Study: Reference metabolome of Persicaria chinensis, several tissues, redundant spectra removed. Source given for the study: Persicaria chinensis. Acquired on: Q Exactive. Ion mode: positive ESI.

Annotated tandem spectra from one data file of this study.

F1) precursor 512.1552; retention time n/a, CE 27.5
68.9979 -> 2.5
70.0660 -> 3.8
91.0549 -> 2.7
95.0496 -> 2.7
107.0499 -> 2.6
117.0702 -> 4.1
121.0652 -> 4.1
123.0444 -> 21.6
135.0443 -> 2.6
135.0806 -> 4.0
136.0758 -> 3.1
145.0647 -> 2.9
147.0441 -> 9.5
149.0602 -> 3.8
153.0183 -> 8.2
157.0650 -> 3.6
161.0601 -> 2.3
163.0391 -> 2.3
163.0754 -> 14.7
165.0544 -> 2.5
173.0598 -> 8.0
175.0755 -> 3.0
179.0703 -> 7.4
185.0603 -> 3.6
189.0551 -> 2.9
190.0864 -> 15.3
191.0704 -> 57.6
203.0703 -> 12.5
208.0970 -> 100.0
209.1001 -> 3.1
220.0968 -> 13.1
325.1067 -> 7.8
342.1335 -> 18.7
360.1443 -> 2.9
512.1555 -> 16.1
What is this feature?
Ion C26H26NO10+, likely [M+H]+ of C26H25NO10; structure open. Class: Flavonoids. Estimated probability 0.95.
Fragment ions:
512.1555 = C26H26NO10+ precursor
342.1335 = C19H20NO5+
325.1067 = C19H17O5+
220.0968 = C12H14NO3+
208.0970 = C11H14NO3+
203.0703 = C12H11O3+
191.0704 = C11H11O3+
190.0864 = C11H12NO2+
179.0703 = C10H11O3+
173.0598 = C11H9O2+
163.0754 = C10H11O2+
153.0183 = C7H5O4+
147.0441 = C9H7O2+
135.0806 = C9H11O+
123.0444 = C7H7O2+
121.0652 = C8H9O+
117.0702 = C9H9+

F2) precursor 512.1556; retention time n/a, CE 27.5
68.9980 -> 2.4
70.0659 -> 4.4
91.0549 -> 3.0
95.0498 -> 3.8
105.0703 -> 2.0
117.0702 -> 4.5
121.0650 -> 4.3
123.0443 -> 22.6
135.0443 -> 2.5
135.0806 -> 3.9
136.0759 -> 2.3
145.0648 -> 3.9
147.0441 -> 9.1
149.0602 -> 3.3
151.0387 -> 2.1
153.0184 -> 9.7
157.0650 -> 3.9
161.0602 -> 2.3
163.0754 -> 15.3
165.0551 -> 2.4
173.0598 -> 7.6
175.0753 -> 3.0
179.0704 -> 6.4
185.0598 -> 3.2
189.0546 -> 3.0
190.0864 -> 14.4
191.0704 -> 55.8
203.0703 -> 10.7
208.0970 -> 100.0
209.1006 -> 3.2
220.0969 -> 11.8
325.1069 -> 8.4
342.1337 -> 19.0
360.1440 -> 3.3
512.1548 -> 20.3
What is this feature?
Ion C26H26NO10+, likely [M+H]+ of C26H25NO10; structure open. Class: Flavonoids. Estimated probability 0.95.
Fragment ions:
512.1548 = C26H26NO10+ precursor
342.1337 = C19H20NO5+
325.1069 = C19H17O5+
220.0969 = C12H14NO3+
208.0970 = C11H14NO3+
203.0703 = C12H11O3+
191.0704 = C11H11O3+
190.0864 = C11H12NO2+
179.0704 = C10H11O3+
173.0598 = C11H9O2+
163.0754 = C10H11O2+
153.0184 = C7H5O4+
147.0441 = C9H7O2+
123.0443 = C7H7O2+
121.0650 = C8H9O+
117.0702 = C9H9+
70.0659 = C4H8N+

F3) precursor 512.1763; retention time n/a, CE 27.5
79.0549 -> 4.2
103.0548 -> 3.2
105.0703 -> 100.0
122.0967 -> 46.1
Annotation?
Precursor ion composition C23H30NO12+; no structure assigned.
Fragment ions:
105.0703 = C8H9+
79.0549 = C6H7+

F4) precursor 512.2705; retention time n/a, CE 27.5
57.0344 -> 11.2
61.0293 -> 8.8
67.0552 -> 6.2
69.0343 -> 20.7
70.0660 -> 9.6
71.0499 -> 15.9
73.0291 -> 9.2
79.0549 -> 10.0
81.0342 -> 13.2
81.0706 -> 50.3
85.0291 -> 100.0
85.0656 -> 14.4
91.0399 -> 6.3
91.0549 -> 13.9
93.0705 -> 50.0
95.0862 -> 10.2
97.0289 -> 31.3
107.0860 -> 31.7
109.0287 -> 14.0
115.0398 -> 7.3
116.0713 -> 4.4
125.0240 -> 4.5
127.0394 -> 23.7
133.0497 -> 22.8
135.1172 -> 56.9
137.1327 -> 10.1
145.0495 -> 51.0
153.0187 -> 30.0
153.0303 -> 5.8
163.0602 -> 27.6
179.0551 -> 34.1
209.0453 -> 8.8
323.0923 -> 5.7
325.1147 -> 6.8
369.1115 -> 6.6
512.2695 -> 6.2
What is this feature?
Ion C22H42NO12+, likely [M+NH4]+ of C22H38O12; structure open. Estimated probability 0.96.
Fragment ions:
512.2695 = C22H42NO12+ precursor
209.0453 = C10H9O5+
179.0551 = C6H11O6+
163.0602 = C6H11O5+
153.0187 = C7H5O4+
145.0495 = C6H9O4+
137.1327 = C10H17+
135.1172 = C10H15+
133.0497 = C5H9O4+
127.0394 = C6H7O3+
125.0240 = C6H5O3+
115.0398 = C5H7O3+
109.0287 = C6H5O2+
107.0860 = C8H11+
97.0289 = C5H5O2+
95.0862 = C7H11+
93.0705 = C7H9+
91.0549 = C7H7+
91.0399 = C3H7O3+
85.0656 = C5H9O+
85.0291 = C4H5O2+
81.0706 = C6H9+
81.0342 = C5H5O+
79.0549 = C6H7+
73.0291 = C3H5O2+
71.0499 = C4H7O+
69.0343 = C4H5O+
67.0552 = C5H7+
61.0293 = C2H5O2+
57.0344 = C3H5O+

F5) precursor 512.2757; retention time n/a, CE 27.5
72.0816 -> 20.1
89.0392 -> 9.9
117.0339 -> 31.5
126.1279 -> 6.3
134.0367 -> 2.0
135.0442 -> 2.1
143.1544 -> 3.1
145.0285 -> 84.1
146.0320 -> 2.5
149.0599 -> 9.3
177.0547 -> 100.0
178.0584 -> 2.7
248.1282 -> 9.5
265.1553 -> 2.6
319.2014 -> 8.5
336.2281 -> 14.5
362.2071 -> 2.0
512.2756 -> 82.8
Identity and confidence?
Ion C28H38N3O6+, likely [M+H]+ of C28H37N3O6; structure open. Class: Cinnamic acids and derivatives. Estimated probability 0.97.
Structure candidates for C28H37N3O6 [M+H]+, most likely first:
COc1cc(C=CC(=O)NCCCCNCCCCNC(=O)C=Cc2ccc(O)c(OC)c2)ccc1O (in silico): 9%
COc1cc(C=CC(=O)NCCCCN(CCCCN)C(=O)C=Cc2ccc(O)c(OC)c2)ccc1O (in silico): 6%
not listed: 85%
Fragment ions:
512.2756 = C28H38N3O6+ precursor
336.2281 = C18H30N3O3+
319.2014 = C18H27N2O3+
248.1282 = C14H18NO3+
177.0547 = C10H9O3+
149.0599 = C9H9O2+
145.0285 = C9H5O2+
126.1279 = C8H16N+
117.0339 = C8H5O+
89.0392 = C7H5+
72.0816 = C4H10N+

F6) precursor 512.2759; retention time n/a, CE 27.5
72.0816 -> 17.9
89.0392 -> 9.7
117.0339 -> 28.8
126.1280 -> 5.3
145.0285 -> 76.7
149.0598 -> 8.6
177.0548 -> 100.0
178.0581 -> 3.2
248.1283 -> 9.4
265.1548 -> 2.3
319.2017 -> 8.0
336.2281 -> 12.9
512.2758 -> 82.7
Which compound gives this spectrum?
Ion C28H38N3O6+, likely [M+H]+ of C28H37N3O6; structure open. Class: Cinnamic acids and derivatives. Estimated probability 0.97.
Structure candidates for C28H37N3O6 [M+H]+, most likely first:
COc1cc(C=CC(=O)NCCCCNCCCCNC(=O)C=Cc2ccc(O)c(OC)c2)ccc1O (in silico): 9%
COc1cc(C=CC(=O)NCCCCN(CCCCN)C(=O)C=Cc2ccc(O)c(OC)c2)ccc1O (in silico): 6%
not listed: 85%
Fragment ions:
512.2758 = C28H38N3O6+ precursor
336.2281 = C18H30N3O3+
319.2017 = C18H27N2O3+
248.1283 = C14H18NO3+
177.0548 = C10H9O3+
149.0598 = C9H9O2+
145.0285 = C9H5O2+
126.1280 = C8H16N+
117.0339 = C8H5O+
89.0392 = C7H5+
72.0816 = C4H10N+

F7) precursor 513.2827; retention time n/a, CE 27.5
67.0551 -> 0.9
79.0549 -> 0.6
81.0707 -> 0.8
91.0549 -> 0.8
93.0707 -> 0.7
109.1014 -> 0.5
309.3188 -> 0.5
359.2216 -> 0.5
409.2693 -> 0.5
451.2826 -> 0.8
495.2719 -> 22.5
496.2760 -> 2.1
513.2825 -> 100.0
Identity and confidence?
Ion C28H42NaO7+, likely [M+Na]+ of C28H42O7; structure open. Estimated probability 0.93.
Fragment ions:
513.2825 = C28H42NaO7+ precursor
495.2719 = C28H40NaO6+ (H2O lost)
67.0551 = C5H7+

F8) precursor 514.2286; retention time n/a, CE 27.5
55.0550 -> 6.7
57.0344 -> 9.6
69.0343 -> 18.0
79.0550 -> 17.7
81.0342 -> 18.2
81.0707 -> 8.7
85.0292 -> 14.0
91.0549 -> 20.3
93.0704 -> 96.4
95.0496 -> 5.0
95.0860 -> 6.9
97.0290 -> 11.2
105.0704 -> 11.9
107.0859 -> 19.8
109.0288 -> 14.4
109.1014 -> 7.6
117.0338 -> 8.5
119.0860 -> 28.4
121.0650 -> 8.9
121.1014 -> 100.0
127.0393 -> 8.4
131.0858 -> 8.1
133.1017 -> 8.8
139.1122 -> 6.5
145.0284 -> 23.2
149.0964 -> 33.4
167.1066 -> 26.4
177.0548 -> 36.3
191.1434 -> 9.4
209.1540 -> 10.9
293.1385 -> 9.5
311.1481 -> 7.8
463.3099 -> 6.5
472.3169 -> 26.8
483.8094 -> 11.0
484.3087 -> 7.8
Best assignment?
Ion C24H36NO11+, likely [M+NH4]+ of C24H32O11; structure open. Estimated probability 0.96.
Fragment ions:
293.1385 = C16H21O5+
209.1540 = C13H21O2+
191.1434 = C13H19O+
177.0548 = C10H9O3+
167.1066 = C10H15O2+
149.0964 = C10H13O+
145.0284 = C9H5O2+
139.1122 = C9H15O+
133.1017 = C10H13+
131.0858 = C10H11+
127.0393 = C6H7O3+
121.1014 = C9H13+
121.0650 = C8H9O+
119.0860 = C9H11+
117.0338 = C8H5O+
109.1014 = C8H13+
109.0288 = C6H5O2+
107.0859 = C8H11+
105.0704 = C8H9+
97.0290 = C5H5O2+
95.0860 = C7H11+
95.0496 = C6H7O+
93.0704 = C7H9+
91.0549 = C7H7+
85.0292 = C4H5O2+
81.0707 = C6H9+
81.0342 = C5H5O+
79.0550 = C6H7+
69.0343 = C4H5O+
57.0344 = C3H5O+
55.0550 = C4H7+

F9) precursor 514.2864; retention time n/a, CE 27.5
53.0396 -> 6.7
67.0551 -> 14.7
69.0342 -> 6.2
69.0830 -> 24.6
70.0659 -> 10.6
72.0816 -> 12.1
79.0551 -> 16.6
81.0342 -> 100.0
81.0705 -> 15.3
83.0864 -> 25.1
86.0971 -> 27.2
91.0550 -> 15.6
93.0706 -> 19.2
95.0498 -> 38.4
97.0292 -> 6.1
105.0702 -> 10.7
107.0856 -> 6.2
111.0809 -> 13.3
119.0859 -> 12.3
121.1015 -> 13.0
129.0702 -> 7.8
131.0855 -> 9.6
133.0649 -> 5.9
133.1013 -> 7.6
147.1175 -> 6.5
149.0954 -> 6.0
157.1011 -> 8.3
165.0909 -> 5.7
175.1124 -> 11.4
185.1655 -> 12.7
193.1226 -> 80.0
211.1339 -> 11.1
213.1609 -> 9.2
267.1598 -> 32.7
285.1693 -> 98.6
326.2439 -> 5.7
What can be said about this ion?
Composition C22H44NO12+; not identified further. Estimated probability 0.96.
Fragment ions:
267.1598 = C15H23O4+
211.1339 = C12H19O3+
193.1226 = C12H17O2+
175.1124 = C12H15O+
165.0909 = C10H13O2+
157.1011 = C12H13+
149.0954 = C10H13O+
147.1175 = C11H15+
133.1013 = C10H13+
133.0649 = C9H9O+
131.0855 = C10H11+
129.0702 = C10H9+
121.1015 = C9H13+
119.0859 = C9H11+
111.0809 = C7H11O+
107.0856 = C8H11+
105.0702 = C8H9+
97.0292 = C5H5O2+
95.0498 = C6H7O+
93.0706 = C7H9+
91.0550 = C7H7+
83.0864 = C6H11+
81.0705 = C6H9+
81.0342 = C5H5O+
79.0551 = C6H7+
69.0342 = C4H5O+
67.0551 = C5H7+
53.0396 = C4H5+

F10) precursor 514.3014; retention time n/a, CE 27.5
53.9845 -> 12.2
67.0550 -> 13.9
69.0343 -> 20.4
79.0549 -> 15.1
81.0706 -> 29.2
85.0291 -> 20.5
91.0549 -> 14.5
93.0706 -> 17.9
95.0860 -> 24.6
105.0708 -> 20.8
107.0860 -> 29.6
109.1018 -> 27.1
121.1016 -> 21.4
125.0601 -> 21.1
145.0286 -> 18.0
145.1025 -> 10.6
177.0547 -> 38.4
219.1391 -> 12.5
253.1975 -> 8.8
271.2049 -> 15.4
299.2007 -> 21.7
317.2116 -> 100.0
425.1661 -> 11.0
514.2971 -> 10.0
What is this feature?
Ion C26H44NO9+, likely [M+NH4]+ of C26H40O9; structure open. Estimated probability 0.99.
Structure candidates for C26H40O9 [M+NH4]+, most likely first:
C=C1CCC2C(C)(COC3OC(CO)C(O)C(O)C3O)C(O)CCC2(C)C1CCC1=CCOC1=O: 29%
not listed: 71%
Fragment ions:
514.2971 = C26H44NO9+ precursor
317.2116 = C20H29O3+
219.1391 = C14H19O2+
177.0547 = C10H9O3+
145.0286 = C9H5O2+
125.0601 = C7H9O2+
121.1016 = C9H13+
109.1018 = C8H13+
107.0860 = C8H11+
105.0708 = C8H9+
95.0860 = C7H11+
93.0706 = C7H9+
91.0549 = C7H7+
85.0291 = C4H5O2+
81.0706 = C6H9+
79.0549 = C6H7+
69.0343 = C4H5O+
67.0550 = C5H7+

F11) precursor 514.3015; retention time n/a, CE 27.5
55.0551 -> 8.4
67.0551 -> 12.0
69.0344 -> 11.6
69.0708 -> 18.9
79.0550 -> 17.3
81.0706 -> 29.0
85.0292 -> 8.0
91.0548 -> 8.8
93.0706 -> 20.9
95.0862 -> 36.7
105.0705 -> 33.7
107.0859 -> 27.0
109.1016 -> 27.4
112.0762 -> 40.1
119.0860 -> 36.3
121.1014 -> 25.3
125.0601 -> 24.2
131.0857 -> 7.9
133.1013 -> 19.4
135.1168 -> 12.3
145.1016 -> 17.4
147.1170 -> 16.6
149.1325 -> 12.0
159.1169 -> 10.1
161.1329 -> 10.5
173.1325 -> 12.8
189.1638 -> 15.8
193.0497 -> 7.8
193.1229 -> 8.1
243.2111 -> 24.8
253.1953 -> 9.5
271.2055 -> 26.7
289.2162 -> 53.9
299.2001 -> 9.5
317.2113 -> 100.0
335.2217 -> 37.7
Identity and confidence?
Composition C26H44NO9+; not identified further. Estimated probability 1.00.
Fragment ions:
335.2217 = C20H31O4+
317.2113 = C20H29O3+
289.2162 = C19H29O2+
271.2055 = C19H27O+
253.1953 = C19H25+
243.2111 = C18H27+
193.1229 = C12H17O2+
193.0497 = C10H9O4+
189.1638 = C14H21+
173.1325 = C13H17+
161.1329 = C12H17+
159.1169 = C12H15+
149.1325 = C11H17+
147.1170 = C11H15+
145.1016 = C11H13+
135.1168 = C10H15+
133.1013 = C10H13+
131.0857 = C10H11+
125.0601 = C7H9O2+
121.1014 = C9H13+
119.0860 = C9H11+
109.1016 = C8H13+
107.0859 = C8H11+
105.0705 = C8H9+
95.0862 = C7H11+
93.0706 = C7H9+
91.0548 = C7H7+
85.0292 = C4H5O2+
81.0706 = C6H9+
79.0550 = C6H7+
69.0708 = C5H9+
69.0344 = C4H5O+
67.0551 = C5H7+
55.0551 = C4H7+

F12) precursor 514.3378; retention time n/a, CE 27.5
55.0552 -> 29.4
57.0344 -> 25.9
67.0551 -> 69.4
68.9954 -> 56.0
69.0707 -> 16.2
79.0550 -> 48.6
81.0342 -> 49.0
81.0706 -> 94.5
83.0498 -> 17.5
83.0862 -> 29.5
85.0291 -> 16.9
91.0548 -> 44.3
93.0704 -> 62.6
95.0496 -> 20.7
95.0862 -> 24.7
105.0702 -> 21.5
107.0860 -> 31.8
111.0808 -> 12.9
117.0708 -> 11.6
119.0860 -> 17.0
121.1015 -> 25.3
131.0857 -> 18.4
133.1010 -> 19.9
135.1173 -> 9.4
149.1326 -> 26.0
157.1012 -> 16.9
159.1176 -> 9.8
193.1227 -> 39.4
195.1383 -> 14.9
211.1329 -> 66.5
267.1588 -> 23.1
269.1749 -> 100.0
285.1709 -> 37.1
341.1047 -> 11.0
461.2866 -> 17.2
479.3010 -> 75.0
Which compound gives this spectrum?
Ion C27H48NO8+, likely [M+NH4]+ of C27H44O8; structure open. Estimated probability 0.97.
Fragment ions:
479.3010 = C27H43O7+ (H2O + NH3 lost)
285.1709 = C15H25O5+
269.1749 = C15H25O4+
267.1588 = C15H23O4+
211.1329 = C12H19O3+
195.1383 = C12H19O2+
193.1227 = C12H17O2+
159.1176 = C12H15+
157.1012 = C12H13+
149.1326 = C11H17+
135.1173 = C10H15+
133.1010 = C10H13+
131.0857 = C10H11+
121.1015 = C9H13+
119.0860 = C9H11+
117.0708 = C9H9+
111.0808 = C7H11O+
107.0860 = C8H11+
105.0702 = C8H9+
95.0862 = C7H11+
95.0496 = C6H7O+
93.0704 = C7H9+
91.0548 = C7H7+
85.0291 = C4H5O2+
83.0862 = C6H11+
83.0498 = C5H7O+
81.0706 = C6H9+
81.0342 = C5H5O+
79.0550 = C6H7+
69.0707 = C5H9+
67.0551 = C5H7+
57.0344 = C3H5O+
55.0552 = C4H7+

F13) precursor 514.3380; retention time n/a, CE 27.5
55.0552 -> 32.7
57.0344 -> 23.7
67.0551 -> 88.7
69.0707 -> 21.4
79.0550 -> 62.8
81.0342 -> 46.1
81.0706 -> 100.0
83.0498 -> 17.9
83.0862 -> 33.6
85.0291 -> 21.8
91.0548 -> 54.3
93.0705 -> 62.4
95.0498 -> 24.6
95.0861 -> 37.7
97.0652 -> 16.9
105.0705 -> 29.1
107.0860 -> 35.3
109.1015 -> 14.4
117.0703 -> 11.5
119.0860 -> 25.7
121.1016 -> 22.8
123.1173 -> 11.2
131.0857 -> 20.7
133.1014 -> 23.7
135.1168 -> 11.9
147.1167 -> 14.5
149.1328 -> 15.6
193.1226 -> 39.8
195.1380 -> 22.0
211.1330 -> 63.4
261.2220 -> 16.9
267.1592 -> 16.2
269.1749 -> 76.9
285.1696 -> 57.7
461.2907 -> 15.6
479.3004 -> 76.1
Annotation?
Ion C27H48NO8+, likely [M+NH4]+ of C27H44O8; structure open. Estimated probability 0.97.
Fragment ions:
479.3004 = C27H43O7+ (H2O + NH3 lost)
461.2907 = C27H41O6+ (2 H2O + NH3 lost)
285.1696 = C15H25O5+
269.1749 = C15H25O4+
267.1592 = C15H23O4+
261.2220 = C18H29O+
211.1330 = C12H19O3+
195.1380 = C12H19O2+
193.1226 = C12H17O2+
149.1328 = C11H17+
147.1167 = C11H15+
135.1168 = C10H15+
133.1014 = C10H13+
131.0857 = C10H11+
123.1173 = C9H15+
121.1016 = C9H13+
119.0860 = C9H11+
117.0703 = C9H9+
109.1015 = C8H13+
107.0860 = C8H11+
105.0705 = C8H9+
97.0652 = C6H9O+
95.0861 = C7H11+
95.0498 = C6H7O+
93.0705 = C7H9+
91.0548 = C7H7+
85.0291 = C4H5O2+
83.0862 = C6H11+
83.0498 = C5H7O+
81.0706 = C6H9+
81.0342 = C5H5O+
79.0550 = C6H7+
69.0707 = C5H9+
67.0551 = C5H7+
57.0344 = C3H5O+
55.0552 = C4H7+

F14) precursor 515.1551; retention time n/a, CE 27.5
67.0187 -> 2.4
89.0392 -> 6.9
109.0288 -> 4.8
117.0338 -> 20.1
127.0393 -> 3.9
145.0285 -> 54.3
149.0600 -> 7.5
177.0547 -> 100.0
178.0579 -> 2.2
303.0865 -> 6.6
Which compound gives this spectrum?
Ion formula probably C26H27O11+. Class: Cinnamic acids and derivatives. Estimated probability 0.90.
Fragment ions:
303.0865 = C16H15O6+
177.0547 = C10H9O3+
149.0600 = C9H9O2+
145.0285 = C9H5O2+
117.0338 = C8H5O+
109.0288 = C6H5O2+
89.0392 = C7H5+

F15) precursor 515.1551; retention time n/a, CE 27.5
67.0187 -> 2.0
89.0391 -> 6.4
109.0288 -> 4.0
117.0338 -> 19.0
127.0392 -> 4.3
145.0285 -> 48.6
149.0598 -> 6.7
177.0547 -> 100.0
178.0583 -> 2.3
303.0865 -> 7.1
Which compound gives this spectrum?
Ion formula probably C26H27O11+. Class: Cinnamic acids and derivatives. Estimated probability 0.90.
Fragment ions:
303.0865 = C16H15O6+
177.0547 = C10H9O3+
149.0598 = C9H9O2+
145.0285 = C9H5O2+
127.0392 = C6H7O3+
117.0338 = C8H5O+
109.0288 = C6H5O2+
89.0391 = C7H5+

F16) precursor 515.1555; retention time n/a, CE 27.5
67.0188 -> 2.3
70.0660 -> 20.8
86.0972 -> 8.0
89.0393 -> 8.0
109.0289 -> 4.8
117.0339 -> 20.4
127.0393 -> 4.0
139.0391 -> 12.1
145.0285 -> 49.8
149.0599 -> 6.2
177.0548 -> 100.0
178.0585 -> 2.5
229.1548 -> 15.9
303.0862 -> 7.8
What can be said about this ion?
No confident match or formula.

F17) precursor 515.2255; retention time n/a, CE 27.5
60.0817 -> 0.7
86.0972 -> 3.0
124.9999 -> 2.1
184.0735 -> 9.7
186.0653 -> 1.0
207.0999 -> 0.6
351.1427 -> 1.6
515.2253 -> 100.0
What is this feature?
No confident match or formula.

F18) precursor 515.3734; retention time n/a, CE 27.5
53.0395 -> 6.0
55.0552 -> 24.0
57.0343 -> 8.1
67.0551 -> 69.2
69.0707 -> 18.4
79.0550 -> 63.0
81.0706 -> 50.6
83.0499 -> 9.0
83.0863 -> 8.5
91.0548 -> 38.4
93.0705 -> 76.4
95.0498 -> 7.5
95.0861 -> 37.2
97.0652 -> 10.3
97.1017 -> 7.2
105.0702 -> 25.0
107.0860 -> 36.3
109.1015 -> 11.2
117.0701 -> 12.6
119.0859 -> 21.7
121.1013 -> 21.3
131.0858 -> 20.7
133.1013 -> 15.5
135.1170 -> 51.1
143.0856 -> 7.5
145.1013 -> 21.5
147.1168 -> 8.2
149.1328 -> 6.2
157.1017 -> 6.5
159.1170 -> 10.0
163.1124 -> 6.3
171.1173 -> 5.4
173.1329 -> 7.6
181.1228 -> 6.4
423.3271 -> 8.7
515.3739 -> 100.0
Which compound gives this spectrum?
Composition C32H51O5+; not identified further. Estimated probability 0.99.
Fragment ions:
515.3739 = C32H51O5+ precursor
423.3271 = C29H43O2+ (C3H8O3 lost)
181.1228 = C11H17O2+
173.1329 = C13H17+
171.1173 = C13H15+
163.1124 = C11H15O+
159.1170 = C12H15+
157.1017 = C12H13+
149.1328 = C11H17+
147.1168 = C11H15+
145.1013 = C11H13+
143.0856 = C11H11+
135.1170 = C10H15+
133.1013 = C10H13+
131.0858 = C10H11+
121.1013 = C9H13+
119.0859 = C9H11+
117.0701 = C9H9+
109.1015 = C8H13+
107.0860 = C8H11+
105.0702 = C8H9+
97.1017 = C7H13+
97.0652 = C6H9O+
95.0861 = C7H11+
95.0498 = C6H7O+
93.0705 = C7H9+
91.0548 = C7H7+
83.0863 = C6H11+
83.0499 = C5H7O+
81.0706 = C6H9+
79.0550 = C6H7+
69.0707 = C5H9+
67.0551 = C5H7+
57.0343 = C3H5O+
55.0552 = C4H7+
53.0395 = C4H5+
